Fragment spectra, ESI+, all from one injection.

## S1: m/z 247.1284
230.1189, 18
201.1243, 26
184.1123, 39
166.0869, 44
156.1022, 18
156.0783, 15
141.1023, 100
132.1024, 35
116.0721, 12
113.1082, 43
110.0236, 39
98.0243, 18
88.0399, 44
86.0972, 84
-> [M+H]+ of C10H18N2O5. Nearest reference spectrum aspartylleucine, CC(C)CC(NC(=O)C(N)CC(=O)O)C(=O)O; the fit is partial, so an isomer is as likely. (Carboxylic acids and derivatives). Retention 0.8 min.
Annotated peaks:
  201.1243 C9H17N2O3+ (loss of CH2O2)
  166.0869 C9H12NO2+ (loss of CH7NO3)
  156.1022 C8H14NO2+ (loss of C2H5NO3)
  141.1023 C7H13N2O+
  132.1024 C6H14NO2+
  113.1082 C6H13N2+
  110.0236 C5H4NO2+
  98.0243 C4H4NO2+
  88.0399 C3H6NO2+
  86.0972 C5H12N+

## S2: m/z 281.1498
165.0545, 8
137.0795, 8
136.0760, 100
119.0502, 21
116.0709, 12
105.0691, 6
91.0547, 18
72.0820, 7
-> Formula C14H20N2O4, ion [M+H]+. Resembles Tyrosyl-Valine (CC(C)C(NC(=O)C(N)Cc1ccc(O)cc1)C(=O)O) but not peak for peak; possibly an isomer. (Organic acids and derivatives / Carboxylic acids and derivatives). Retention 0.8 min.
Annotated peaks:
  165.0545 C9H9O3+
  136.0760 C8H10NO+
  119.0502 C8H7O+
  116.0709 C5H10NO2+
  91.0547 C7H7+

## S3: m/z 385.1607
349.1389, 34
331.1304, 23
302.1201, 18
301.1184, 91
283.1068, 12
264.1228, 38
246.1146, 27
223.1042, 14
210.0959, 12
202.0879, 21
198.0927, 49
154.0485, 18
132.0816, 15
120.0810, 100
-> C17H25N2O8+; most likely C17H24N2O8 as [M+H]+. No structure assigned. Likely class: Carboxylic acids and derivatives. Retention 0.9 min.
Candidates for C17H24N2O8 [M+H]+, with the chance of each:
  O=C(O)CNC(=O)C(Cc1ccccc1)NCC(=O)C(O)C(O)C(O)CO (in silico) 9%
  O=C(O)CNC(=O)C(Cc1ccccc1)NCC1(O)OC(CO)C(O)C1O (in silico) 6%
  not listed 85%
Annotated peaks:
  349.1389 C17H21N2O6+ (loss of 2 H2O)
  331.1304 C17H19N2O5+ (loss of 3 H2O)
  301.1184 C16H17N2O4+ (loss of CH8O4)
  283.1068 C13H17NO6+•
  264.1228 C14H18NO4+
  198.0927 C13H12NO+
  132.0816 C9H10N+
  120.0810 C8H10N+

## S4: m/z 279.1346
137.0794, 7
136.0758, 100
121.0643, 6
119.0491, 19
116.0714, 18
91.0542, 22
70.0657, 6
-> [M+H]+ of tyrosyl-proline (C14H18N2O4); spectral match. NC(Cc1ccc(O)cc1)C(=O)N1CCCC1C(=O)O. Class: Organic acids and derivatives / Carboxylic acids and derivatives. Retention 0.9 min.
Annotated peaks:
  136.0758 C8H10NO+ tyrosine immonium
  121.0643 C8H9O+
  119.0491 C8H7O+
  116.0714 C5H10NO2+ (piece *N1CCCC1C(=O)O)
  91.0542 C7H7+ benzyl/tropylium
  70.0657 C4H8N+ pyrrolinium (proline/pyrrolidine immonium)

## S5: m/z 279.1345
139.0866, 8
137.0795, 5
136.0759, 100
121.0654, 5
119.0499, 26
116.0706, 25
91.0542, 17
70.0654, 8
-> Neutral formula C14H18N2O4 ([M+H]+); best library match tyrosyl-proline, SMILES NC(Cc1ccc(O)cc1)C(=O)N1CCCC1C(=O)O. Compound class: Carboxylic acids and derivatives. Retention 0.9 min.
Annotated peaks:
  136.0759 C8H10NO+ tyrosine immonium
  121.0654 C8H9O+
  119.0499 C8H7O+
  116.0706 C5H10NO2+ (piece *N1CCCC1C(=O)O)
  91.0542 C7H7+ benzyl/tropylium
  70.0654 C4H8N+ pyrrolinium (proline/pyrrolidine immonium)

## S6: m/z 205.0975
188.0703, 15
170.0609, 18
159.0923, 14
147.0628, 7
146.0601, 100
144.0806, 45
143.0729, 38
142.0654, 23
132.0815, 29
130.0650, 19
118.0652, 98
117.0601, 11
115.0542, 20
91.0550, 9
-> Neutral formula C11H12N2O2 ([M+H]+); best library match Tryptophan, SMILES NC(Cc1c[nH]c2ccccc12)C(=O)O. Belongs to Organoheterocyclic compounds > Indoles and derivatives. Retention 1.1 min.
Annotated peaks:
  188.0703 C11H10NO2+ (loss of NH3)
  170.0609 C11H8NO+ (loss of H2O + NH3)
  159.0923 C10H11N2+ tryptophan immonium
  146.0601 C9H8NO+ (loss of C2H5NO)
  144.0806 C10H10N+ (loss of CH3NO2)
  143.0729 C10H9N+•
  142.0654 C10H8N+ (loss of CH5NO2)
  132.0815 C9H10N+ (piece *Cc1c[nH]c2ccccc12)
  130.0650 C9H8N+ indolylmethyl (quinolinium)
  118.0652 C8H8N+ (piece *c1c[nH]c2ccccc12)
  115.0542 C9H7+ (loss of C2H6N2O2)
  91.0550 C7H7+

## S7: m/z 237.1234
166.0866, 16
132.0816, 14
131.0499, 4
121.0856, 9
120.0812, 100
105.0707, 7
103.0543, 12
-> C12H17N2O3+; most likely C12H16N2O3 as [M+H]+. No structure assigned. Likely class: Carboxylic acids and derivatives. Retention 1.2 min.
Candidates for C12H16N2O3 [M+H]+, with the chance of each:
  2-(ethylcarbamoylamino)-3-phenylpropanoic acid, CCNC(=O)NC(Cc1ccccc1)C(=O)O 14%
  Ala-phe, CC(N)C(=O)NC(Cc1ccccc1)C(=O)O 11%
  beta-Ala-Phe, NCCC(=O)NC(Cc1ccccc1)C(=O)O 5%
  not listed 70%
Annotated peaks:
  166.0866 C9H12NO2+ (loss of C3H5NO)
  132.0816 C9H10N+
  131.0499 C9H7O+
  120.0812 C8H10N+
  105.0707 C8H9+
  103.0543 C8H7+

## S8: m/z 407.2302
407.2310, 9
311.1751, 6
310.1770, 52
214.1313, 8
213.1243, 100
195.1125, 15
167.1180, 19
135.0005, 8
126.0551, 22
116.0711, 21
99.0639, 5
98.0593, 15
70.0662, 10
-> C20H31N4O5+; most likely C20H30N4O5 as [M+H]+. No structure assigned. Retention 1.3 min.
Candidates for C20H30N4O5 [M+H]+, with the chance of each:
  O=C(O)C1CCCN1C(=O)C1CCCN1C(=O)C1CCCN1C(=O)C1CCCN1 (in silico) 22%
  O=C(OC(=O)C1CCCN1C(=O)C1CCCN1)C1CCCN1C(=O)C1CCCN1 4%
  not listed 74%
Annotated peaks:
  407.2310 C20H31N4O5+ (precursor)
  311.1751 C19H23N2O2+ (loss of CH8N2O3)
  310.1770 C15H24N3O4+ (loss of C5H7NO)
  213.1243 C10H17N2O3+
  195.1125 C10H15N2O2+
  167.1180 C9H15N2O+
  126.0551 C6H8NO2+
  116.0711 C5H10NO2+
  70.0662 C4H8N+

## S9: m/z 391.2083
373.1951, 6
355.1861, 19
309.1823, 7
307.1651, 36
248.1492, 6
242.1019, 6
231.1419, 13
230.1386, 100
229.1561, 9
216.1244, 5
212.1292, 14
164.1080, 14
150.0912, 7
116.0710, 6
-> C17H31N2O8+; most likely C17H30N2O8 as [M+H]+. No structure assigned. Likely class: Carboxylic acids and derivatives. Retention 1.4 min.
Candidates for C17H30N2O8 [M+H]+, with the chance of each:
  CC(C)CC(NCC(=O)C(O)C(O)C(O)CO)C(=O)N1CCCC1C(=O)O (in silico) 17%
  CCC(C)C(NCC(=O)C(O)C(O)C(O)CO)C(=O)N1CCCC1C(=O)O (in silico) 3%
  not listed 80%
Annotated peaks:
  355.1861 C17H27N2O6+ (loss of 2 H2O)
  309.1823 C16H25N2O4+ (loss of CH6O4)
  307.1651 C16H23N2O4+ (loss of CH8O4)
  248.1492 C11H22NO5+
  242.1019 C11H16NO5+
  230.1386 C11H20NO4+
  229.1561 C11H21N2O3+
  216.1244 C10H18NO4+
  212.1292 C11H18NO3+
  164.1080 C10H14NO+
  150.0912 C9H12NO+
  116.0710 C5H10NO2+

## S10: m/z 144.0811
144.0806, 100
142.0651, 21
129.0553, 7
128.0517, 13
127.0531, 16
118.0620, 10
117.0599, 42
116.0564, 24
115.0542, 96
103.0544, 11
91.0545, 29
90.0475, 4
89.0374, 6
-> The ion is C10H10N+. Likely class: Indoles and derivatives. Retention 1.5 min.
Annotated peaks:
  144.0806 C10H10N+ (precursor)
  115.0542 C9H7+ (loss of CH3N)
  103.0544 C8H7+ (loss of C2H3N)
  91.0545 C7H7+ (loss of C3H3N)

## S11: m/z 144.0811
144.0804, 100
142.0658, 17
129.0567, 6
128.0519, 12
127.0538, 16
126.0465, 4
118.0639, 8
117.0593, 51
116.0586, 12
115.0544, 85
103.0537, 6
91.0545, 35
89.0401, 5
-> The ion is C10H10N+. Likely class: Indoles and derivatives. Retention 1.5 min.
Annotated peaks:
  144.0804 C10H10N+ (precursor)
  127.0538 C10H7+ (loss of NH3)
  115.0544 C9H7+ (loss of CH3N)
  103.0537 C8H7+ (loss of C2H3N)
  91.0545 C7H7+ (loss of C3H3N)

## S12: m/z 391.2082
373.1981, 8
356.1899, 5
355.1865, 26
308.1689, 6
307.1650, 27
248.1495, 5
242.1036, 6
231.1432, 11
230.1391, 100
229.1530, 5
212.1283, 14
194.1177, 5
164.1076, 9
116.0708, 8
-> C17H31N2O8+; most likely C17H30N2O8 as [M+H]+. No structure assigned. Likely class: Carboxylic acids and derivatives. Retention 1.6 min.
Candidates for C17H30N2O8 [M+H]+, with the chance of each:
  CC(C)CC(NCC(=O)C(O)C(O)C(O)CO)C(=O)N1CCCC1C(=O)O (in silico) 17%
  CCC(C)C(NCC(=O)C(O)C(O)C(O)CO)C(=O)N1CCCC1C(=O)O (in silico) 3%
  not listed 80%
Annotated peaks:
  373.1981 C17H29N2O7+ (loss of H2O)
  355.1865 C17H27N2O6+ (loss of 2 H2O)
  307.1650 C16H23N2O4+ (loss of CH8O4)
  248.1495 C11H22NO5+
  242.1036 C11H16NO5+
  230.1391 C11H20NO4+
  212.1283 C11H18NO3+
  194.1177 C11H16NO2+
  164.1076 C10H14NO+
  116.0708 C5H10NO2+

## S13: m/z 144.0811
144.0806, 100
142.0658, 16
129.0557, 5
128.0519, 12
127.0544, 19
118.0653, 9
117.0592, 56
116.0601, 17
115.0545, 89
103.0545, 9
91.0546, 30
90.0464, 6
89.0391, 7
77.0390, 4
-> The ion is C10H10N+. Likely class: Indoles and derivatives. Retention 1.6 min.
Annotated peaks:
  144.0806 C10H10N+ (precursor)
  127.0544 C10H7+ (loss of NH3)
  115.0545 C9H7+ (loss of CH3N)
  103.0545 C8H7+ (loss of C2H3N)
  91.0546 C7H7+ (loss of C3H3N)
  89.0391 C7H5+ (loss of C3H5N)
  77.0390 C6H5+ (loss of C4H5N)

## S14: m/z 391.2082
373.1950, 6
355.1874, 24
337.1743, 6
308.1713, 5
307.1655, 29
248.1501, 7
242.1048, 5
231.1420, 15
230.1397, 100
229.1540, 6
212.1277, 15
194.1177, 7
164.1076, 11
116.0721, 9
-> C17H31N2O8+; most likely C17H30N2O8 as [M+H]+. No structure assigned. Likely class: Carboxylic acids and derivatives. Retention 1.6 min.
Candidates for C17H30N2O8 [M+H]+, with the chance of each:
  CC(C)CC(NCC(=O)C(O)C(O)C(O)CO)C(=O)N1CCCC1C(=O)O (in silico) 17%
  CCC(C)C(NCC(=O)C(O)C(O)C(O)CO)C(=O)N1CCCC1C(=O)O (in silico) 3%
  not listed 80%
Annotated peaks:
  355.1874 C17H27N2O6+ (loss of 2 H2O)
  307.1655 C16H23N2O4+ (loss of CH8O4)
  248.1501 C11H22NO5+
  230.1397 C11H20NO4+
  212.1277 C11H18NO3+
  194.1177 C11H16NO2+
  164.1076 C10H14NO+

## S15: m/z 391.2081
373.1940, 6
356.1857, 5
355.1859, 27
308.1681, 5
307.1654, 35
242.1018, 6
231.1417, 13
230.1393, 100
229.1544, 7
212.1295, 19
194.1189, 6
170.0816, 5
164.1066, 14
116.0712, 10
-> C17H31N2O8+; most likely C17H30N2O8 as [M+H]+. No structure assigned. Likely class: Carboxylic acids and derivatives. Retention 2.1 min.
Candidates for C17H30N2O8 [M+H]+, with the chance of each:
  CC(C)CC(NCC(=O)C(O)C(O)C(O)CO)C(=O)N1CCCC1C(=O)O (in silico) 17%
  CCC(C)C(NCC(=O)C(O)C(O)C(O)CO)C(=O)N1CCCC1C(=O)O (in silico) 3%
  not listed 80%
Annotated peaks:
  355.1859 C17H27N2O6+ (loss of 2 H2O)
  307.1654 C16H23N2O4+ (loss of CH8O4)
  230.1393 C11H20NO4+
  229.1544 C11H21N2O3+
  212.1295 C11H18NO3+
  194.1189 C11H16NO2+
  170.0816 C8H12NO3+
  164.1066 C10H14NO+
  116.0712 C5H10NO2+

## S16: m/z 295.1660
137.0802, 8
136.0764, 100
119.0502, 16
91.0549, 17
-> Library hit: H-Tyr-Leu-OH; C15H22N2O4; [M+H]+; CC(C)CC(NC(=O)C(N)Cc1ccc(O)cc1)C(=O)O. Ambiguous: H-Tyr-Ile-OH (CCC(C)C(NC(=O)C(N)Cc1ccc(O)cc1)C(=O)O) fits too. Compound class: Carboxylic acids and derivatives. Retention 2.9 min.
Annotated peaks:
  136.0764 C8H10NO+
  119.0502 C8H7O+
  91.0549 C7H7+

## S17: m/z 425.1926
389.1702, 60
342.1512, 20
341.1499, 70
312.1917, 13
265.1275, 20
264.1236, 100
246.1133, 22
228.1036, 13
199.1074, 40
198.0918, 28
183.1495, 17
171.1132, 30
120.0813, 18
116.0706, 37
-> C20H29N2O8+; most likely C20H28N2O8 as [M+H]+. No structure assigned. Likely class: Carboxylic acids and derivatives. Retention 3.4 min.
Candidates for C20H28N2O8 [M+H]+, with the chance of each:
  O=C(CNC(Cc1ccccc1)C(=O)N1CCCC1C(=O)O)C(O)C(O)C(O)CO (in silico) 19%
  O=C(O)C1CCCN1C(=O)C(Cc1ccccc1)NCC1(O)OC(CO)C(O)C1O (in silico) 4%
  not listed 77%
Annotated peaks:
  389.1702 C20H25N2O6+ (loss of 2 H2O)
  341.1499 C19H21N2O4+ (loss of CH8O4)
  264.1236 C14H18NO4+
  246.1133 C14H16NO3+
  199.1074 C9H15N2O3+
  198.0918 C13H12NO+
  183.1495 C10H19N2O+
  171.1132 C8H15N2O2+
  120.0813 C8H10N+
  116.0706 C5H10NO2+

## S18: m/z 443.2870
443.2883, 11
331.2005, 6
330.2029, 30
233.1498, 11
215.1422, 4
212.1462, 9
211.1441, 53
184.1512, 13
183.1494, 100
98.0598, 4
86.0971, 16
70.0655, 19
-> C21H39N4O6+; most likely C21H38N4O6 as [M+H]+. No structure assigned. Likely class: Polypeptides. Retention 3.4 min.
Candidates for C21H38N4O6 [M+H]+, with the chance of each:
  CCC(C)C(N)C(=O)N1CCCC1C(=O)NC(C(=O)NC(C(=O)O)C(C)O)C(C)CC (in silico) 6%
  CCC(C)C(N)C(=O)N1CCCC1C(=O)NC(CC(C)C)C(=O)NC(C(=O)O)C(C)O (in silico) 4%
  not listed 90%
Annotated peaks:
  443.2883 C21H39N4O6+ (precursor)
  330.2029 C15H28N3O5+
  233.1498 C10H21N2O4+
  211.1441 C11H19N2O2+
  183.1494 C10H19N2O+
  98.0598 C5H8NO+
  86.0971 C5H12N+
  70.0655 C4H8N+

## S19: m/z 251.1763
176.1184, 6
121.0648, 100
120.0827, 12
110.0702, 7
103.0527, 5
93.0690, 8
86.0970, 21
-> C14H23N2O2+; most likely C14H22N2O2 as [M+H]+. No structure assigned. Retention 3.4 min.
Annotated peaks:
  121.0648 C8H9O+
  86.0970 C5H12N+

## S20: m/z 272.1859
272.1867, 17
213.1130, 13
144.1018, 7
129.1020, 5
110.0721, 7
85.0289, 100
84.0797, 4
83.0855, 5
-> acylcarnitine; CAR 7:1; C14H25NO4; [M+H]+. Retention 3.7 min.
Annotated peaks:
  272.1867 C14H26NO4+ (precursor)
  213.1130 C11H17O4+ (loss of C3H9N)
  144.1018 C7H14NO2+
  85.0289 C4H5O2+
  83.0855 C6H11+

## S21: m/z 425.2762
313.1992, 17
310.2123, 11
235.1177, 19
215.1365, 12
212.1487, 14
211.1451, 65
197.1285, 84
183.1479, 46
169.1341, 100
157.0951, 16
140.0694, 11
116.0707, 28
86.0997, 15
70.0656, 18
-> C21H37N4O5+; most likely C21H36N4O5 as [M+H]+. No structure assigned. Retention 3.7 min.
Candidates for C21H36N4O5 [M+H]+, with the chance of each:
  CC(C)CC(N)C(=O)N1CCCC1C(=O)NC(C(=O)N1CCCC1C(=O)O)C(C)C (in silico) 14%
  CCC(C)C(N)C(=O)N1CCCC1C(=O)NC(C(=O)N1CCCC1C(=O)O)C(C)C (in silico) 4%
  not listed 82%
Annotated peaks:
  313.1992 C15H27N3O4+•
  310.2123 C16H28N3O3+
  211.1451 C11H19N2O2+
  197.1285 C10H17N2O2+
  169.1341 C9H17N2O+
  140.0694 C5H8N4O+•
  116.0707 C5H10NO2+
  70.0656 C4H8N+

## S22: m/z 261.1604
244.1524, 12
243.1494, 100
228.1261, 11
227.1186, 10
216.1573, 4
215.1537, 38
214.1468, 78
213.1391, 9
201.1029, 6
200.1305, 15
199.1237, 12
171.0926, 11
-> C15H21N2O2+; most likely C15H20N2O2 as [M+H]+. No structure assigned. Retention 3.9 min.
Annotated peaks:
  243.1494 C15H19N2O+ (loss of H2O)
  228.1261 C14H16N2O+•
  227.1186 C14H15N2O+ (loss of CH6O)
  214.1468 C14H18N2+•
  213.1391 C14H17N2+ (loss of CH4O2)
  201.1029 C12H13N2O+ (loss of C3H8O)
  200.1305 C13H16N2+•
  199.1237 C13H15N2+ (loss of C2H6O2)
  171.0926 C11H11N2+ (loss of C4H10O2)

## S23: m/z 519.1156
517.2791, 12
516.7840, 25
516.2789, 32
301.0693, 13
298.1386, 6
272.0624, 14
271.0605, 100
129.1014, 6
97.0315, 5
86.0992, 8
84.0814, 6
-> No confident match or formula. Retention 4.5 min.

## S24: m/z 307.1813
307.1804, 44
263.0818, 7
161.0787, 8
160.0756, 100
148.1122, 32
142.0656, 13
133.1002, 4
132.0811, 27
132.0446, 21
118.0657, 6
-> The ion is C20H23N2O+. Retention 4.7 min.
Annotated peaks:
  307.1804 C20H23N2O+ (precursor)
  160.0756 C10H10NO+
  148.1122 C10H14N+
  142.0656 C10H8N+
  132.0811 C9H10N+
  132.0446 C8H6NO+
  118.0657 C8H8N+

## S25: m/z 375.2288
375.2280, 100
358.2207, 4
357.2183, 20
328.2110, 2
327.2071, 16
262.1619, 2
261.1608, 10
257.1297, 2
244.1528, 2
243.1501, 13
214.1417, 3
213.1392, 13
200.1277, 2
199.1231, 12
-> Best formula C21H30N2O4 as [M+H]+; not identified further. Retention 4.7 min.
Annotated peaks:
  375.2280 C21H31N2O4+ (precursor)
  357.2183 C21H29N2O3+ (loss of H2O)
  327.2071 C20H27N2O2+ (loss of CH4O2)
  261.1608 C15H21N2O2+
  257.1297 C15H17N2O2+
  243.1501 C15H19N2O+
  213.1392 C14H17N2+
  199.1231 C13H15N2+

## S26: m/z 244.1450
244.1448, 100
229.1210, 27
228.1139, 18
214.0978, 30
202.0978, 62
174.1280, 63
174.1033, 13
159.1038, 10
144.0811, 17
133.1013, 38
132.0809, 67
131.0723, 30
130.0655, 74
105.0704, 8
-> C14H18N3O+; most likely C14H17N3O as [M+H]+. No structure assigned. Retention 4.8 min.
Candidates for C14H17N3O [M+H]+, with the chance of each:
  CC(C)c1ccc(C=C2C(=O)N=C(N)N2C)cc1 15%
  not listed 85%
Annotated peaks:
  244.1448 C14H18N3O+ (precursor)
  229.1210 C13H15N3O+•
  228.1139 C13H14N3O+ (loss of CH4)
  214.0978 C12H12N3O+ (loss of C2H6)
  202.0978 C11H12N3O+ (loss of C3H6)
  174.1280 C12H16N+ (loss of C2H2N2O)
  174.1033 C10H12N3+ (loss of C4H6O)
  159.1038 C11H13N+•
  144.0811 C10H10N+
  133.1013 C10H13+
  132.0809 C9H10N+
  131.0723 C9H9N+•
  130.0655 C9H8N+
  105.0704 C8H9+

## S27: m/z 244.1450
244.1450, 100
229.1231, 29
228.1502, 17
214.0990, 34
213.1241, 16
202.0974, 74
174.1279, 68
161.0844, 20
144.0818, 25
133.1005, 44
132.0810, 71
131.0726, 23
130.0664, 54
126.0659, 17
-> C14H18N3O+; most likely C14H17N3O as [M+H]+. No structure assigned. Retention 4.9 min.
Candidates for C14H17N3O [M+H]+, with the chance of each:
  CC(C)c1ccc(C=C2C(=O)N=C(N)N2C)cc1 14%
  not listed 86%
Annotated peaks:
  244.1450 C14H18N3O+ (precursor)
  202.0974 C11H12N3O+ (loss of C3H6)
  174.1279 C12H16N+ (loss of C2H2N2O)
  161.0844 C10H11NO+•
  144.0818 C10H10N+
  133.1005 C10H13+
  132.0810 C9H10N+
  126.0659 C5H8N3O+

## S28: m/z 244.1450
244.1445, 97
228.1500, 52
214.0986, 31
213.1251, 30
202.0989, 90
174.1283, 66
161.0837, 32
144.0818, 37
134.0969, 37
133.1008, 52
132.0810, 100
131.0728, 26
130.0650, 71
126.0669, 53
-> C14H18N3O+; most likely C14H17N3O as [M+H]+. No structure assigned. Retention 4.9 min.
Candidates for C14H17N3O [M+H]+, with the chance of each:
  CC(C)c1ccc(C=C2C(=O)N=C(N)N2C)cc1 14%
  not listed 86%
Annotated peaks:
  244.1445 C14H18N3O+ (precursor)
  214.0986 C12H12N3O+ (loss of C2H6)
  202.0989 C11H12N3O+ (loss of C3H6)
  174.1283 C12H16N+ (loss of C2H2N2O)
  161.0837 C10H11NO+•
  144.0818 C10H10N+
  134.0969 C9H12N+
  133.1008 C10H13+
  132.0810 C9H10N+
  131.0728 C9H9N+•
  130.0650 C9H8N+
  126.0669 C5H8N3O+

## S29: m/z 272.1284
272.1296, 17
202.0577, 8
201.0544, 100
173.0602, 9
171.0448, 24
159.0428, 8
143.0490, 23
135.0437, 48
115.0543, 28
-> [M+H]+ of Piperyline (C16H17NO3); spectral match. O=C(C=CC=Cc1ccc2c(c1)OCO2)N1CCCC1. Belongs to Organoheterocyclic compounds > Benzodioxoles. Retention 5.7 min.
Annotated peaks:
  272.1296 C16H18NO3+ (precursor)
  201.0544 C12H9O3+ (piece *C(=O)C=CC=Cc1ccc2c(c1)OCO2)
  173.0602 C11H9O2+ (piece *C=CC=Cc1ccc2c(c1)OCO2)
  171.0448 C11H7O2+
  143.0490 C10H7O+
  135.0437 C8H7O2+
  115.0543 C9H7+

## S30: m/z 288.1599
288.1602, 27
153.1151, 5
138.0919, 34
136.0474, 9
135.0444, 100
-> [M+H]+, C17H21NO3, O=C(C=CCCc1ccc2c(c1)OCO2)N1CCCCC1, Piperanine [level 2]. Compound class: Organoheterocyclic compounds / Benzodioxoles. Retention 6.1 min.
Annotated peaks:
  288.1602 C17H22NO3+ (precursor)
  138.0919 C8H12NO+ (piece *C=CC(=O)N1CCCCC1)
  135.0444 C8H7O2+ methylenedioxybenzyl or methoxybenzoyl

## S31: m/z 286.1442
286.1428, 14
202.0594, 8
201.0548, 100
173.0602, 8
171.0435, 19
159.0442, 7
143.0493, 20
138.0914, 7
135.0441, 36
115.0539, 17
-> [M+H]+ of Piperine (C17H19NO3); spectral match. O=C(C=CC=Cc1ccc2c(c1)OCO2)N1CCCCC1. Belongs to Alkaloids and derivatives. Retention 6.1 min.
Annotated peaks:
  286.1428 C17H20NO3+ (precursor)
  201.0548 C12H9O3+ (piece *C(=O)C=CC=Cc1ccc2c(c1)OCO2)
  173.0602 C11H9O2+ (piece *C=CC=Cc1ccc2c(c1)OCO2)
  171.0435 C11H7O2+
  159.0442 C10H7O2+
  143.0493 C10H7O+
  135.0441 C8H7O2+
  115.0539 C9H7+

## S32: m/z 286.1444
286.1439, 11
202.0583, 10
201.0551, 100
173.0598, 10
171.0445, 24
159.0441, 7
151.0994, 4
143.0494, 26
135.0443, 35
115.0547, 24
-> [M+H]+, C17H19NO3, O=C(C=CC=Cc1ccc2c(c1)OCO2)N1CCCCC1, Piperine [level 2]. Compound class: Alkaloids and derivatives. Retention 6.2 min.
Annotated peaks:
  286.1439 C17H20NO3+ (precursor)
  201.0551 C12H9O3+ (piece *C(=O)C=CC=Cc1ccc2c(c1)OCO2)
  173.0598 C11H9O2+ (piece *C=CC=Cc1ccc2c(c1)OCO2)
  171.0445 C11H7O2+
  159.0441 C10H7O2+
  143.0494 C10H7O+
  135.0443 C8H7O2+
  115.0547 C9H7+

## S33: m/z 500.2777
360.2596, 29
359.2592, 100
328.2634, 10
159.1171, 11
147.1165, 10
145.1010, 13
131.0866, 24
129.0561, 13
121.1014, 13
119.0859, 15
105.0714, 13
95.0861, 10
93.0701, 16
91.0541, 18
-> LPE 20:5, C25H42NO7P, [M+H]+; lysophosphatidylethanolamine by its class-specific fragments. Retention 6.5 min.
Annotated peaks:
  359.2592 C23H35O3+
  328.2634 C22H34NO+
  159.1171 C12H15+
  147.1165 C11H15+
  145.1010 C11H13+
  131.0866 C10H11+
  121.1014 C9H13+
  119.0859 C9H11+
  95.0861 C7H11+
  93.0701 C7H9+
  91.0541 C7H7+

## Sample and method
Source given for the study: food metagenome
Mass spectrometer: maXis
Method: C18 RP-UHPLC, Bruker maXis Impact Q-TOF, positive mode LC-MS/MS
Extract: ethanol
Material: food and beverage
Title: Global Foodomics dataset 3500
Keywords: food
